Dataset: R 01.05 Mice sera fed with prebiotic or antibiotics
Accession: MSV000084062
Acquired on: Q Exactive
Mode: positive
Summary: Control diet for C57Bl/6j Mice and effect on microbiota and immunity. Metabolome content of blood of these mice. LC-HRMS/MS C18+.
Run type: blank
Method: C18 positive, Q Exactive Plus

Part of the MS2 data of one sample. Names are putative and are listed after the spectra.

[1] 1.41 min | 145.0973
strong (>30%): 86.061 [C4H8NO+ (loss of C2H5NO)] 93.037 99.045 [C5H7O2+ (loss of CH6N2)]
medium (5-30%): 53.039 [C4H5+ (loss of C2H8N2O2)] 58.066 [C3H8N+ (loss of C3H5NO2)] 62.930 71.050 [C4H7O+ (loss of C2H6N2O)] 75.027 85.076 [C4H9N2+ (loss of C2H4O2)] 103.087 [C4H11N2O+ (loss of C2H2O)] 127.039 129.981
[2] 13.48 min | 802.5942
strong (>30%): 86.097 [C5H12N+] 184.073 [C5H15NO4P+]
medium (5-30%): 60.082 [C3H10N+] 71.074 125.000 [C2H6O4P+] 784.584
weak (<5%): 104.108 [C5H14NO+] 802.592 [C44H85NO9P+ precursor]
[3] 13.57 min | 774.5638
strong (>30%): 86.097 [C5H12N+] 184.073 [C5H15NO4P+]
medium (5-30%): 60.082 [C3H10N+] 71.074 125.000 [C2H6O4P+] 774.564 [C42H81NO9P+ precursor]
weak (<5%): 104.107 [C5H14NO+]
[4] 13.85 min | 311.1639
strong (>30%): 135.044 [C8H7O2+ methylenedioxybenzyl or methoxybenzoyl] 161.096 [C11H13O+] 311.165 [C20H23O3+ precursor]
medium (5-30%): 57.071 [C4H9+] 68.998 177.055 [C10H9O3+]
weak (<5%): 203.106
[5] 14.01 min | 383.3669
strong (>30%): 81.071 [C6H9+] 383.368 [C28H47+ precursor]
medium (5-30%): 55.055 [C4H7+] 57.071 [C4H9+] 67.055 [C5H7+] 69.071 [C5H9+] 71.086 [C5H11+] 83.086 [C6H11+] 93.071 [C7H9+] 95.086 [C7H11+] 105.070 [C8H9+] 107.086 [C8H11+] 109.101 [C8H13+] 119.086 [C9H11+] 121.102 [C9H13+] 135.117 [C10H15+] 147.117 [C11H15+] 161.133 [C12H17+]
[6] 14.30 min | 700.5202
strong (>30%): 73.029 [C3H5O2+] 89.060 [C4H9O2+] 700.518 [C35H74NO12+ precursor]
medium (5-30%): 57.071 [C4H9+] 91.058 133.086 [C6H13O3+]
weak (<5%): 71.086 [C5H11+] 114.074

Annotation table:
1 (145.0973): Ion C6H13N2O2+, likely [M+H]+ of C6H12N2O2; structure open. Confidence 0.92.
Possible structures for C6H12N2O2 [M+H]+ (probability): N,N'-Diacetylethylenediamine, CC(=O)NCCNC(C)=O: 29%; not listed: 71%
2 (802.5942): [M+H]+ of PC 36:2;O, C44H84NO9P. Confidence 0.92.
3 (774.5638): Ion formula C42H81NO9P+; adduct and structure open. Class: Glycerophospholipids. Confidence 0.95.
4 (311.1639): [M+H]+, C20H22O3, COc1ccc(C(=O)CC(=O)c2ccc(C(C)(C)C)cc2)cc1, Avobenzone [level 2]
5 (383.3669): Ion formula C28H47+; adduct and structure open. Confidence 1.00.
Possible structures (probability): Campesterol, CC(C)C(C)CCC(C)C1CCC2C3CC=C4CC(O)CCC4(C)C3CCC12C as [M+H-H2O]+: 26%; 6alpha-hydroxycampestanol, CC(C)C(C)CCC(C)C1CCC2C3CC(O)C4CC(O)CCC4(C)C3CCC12C as [M+H-2H2O]+: 4%; not listed: 70%
6 (700.5202): Ion C35H74NO12+, likely [M+NH4]+ of C35H70O12; structure open. Confidence 0.93.
Possible structures for C35H70O12 [M+NH4]+ (probability): CCCCCCCCCCCCOCCOCCOCCOCCOCCOCCOCCOCCOCCOCCC(=O)OCC: 10%; CCCCCCCCCCCCCOCCOCCOCCOCCOCCOCCOCCOCCOCCOCCC(=O)OC: 7%; not listed: 83%
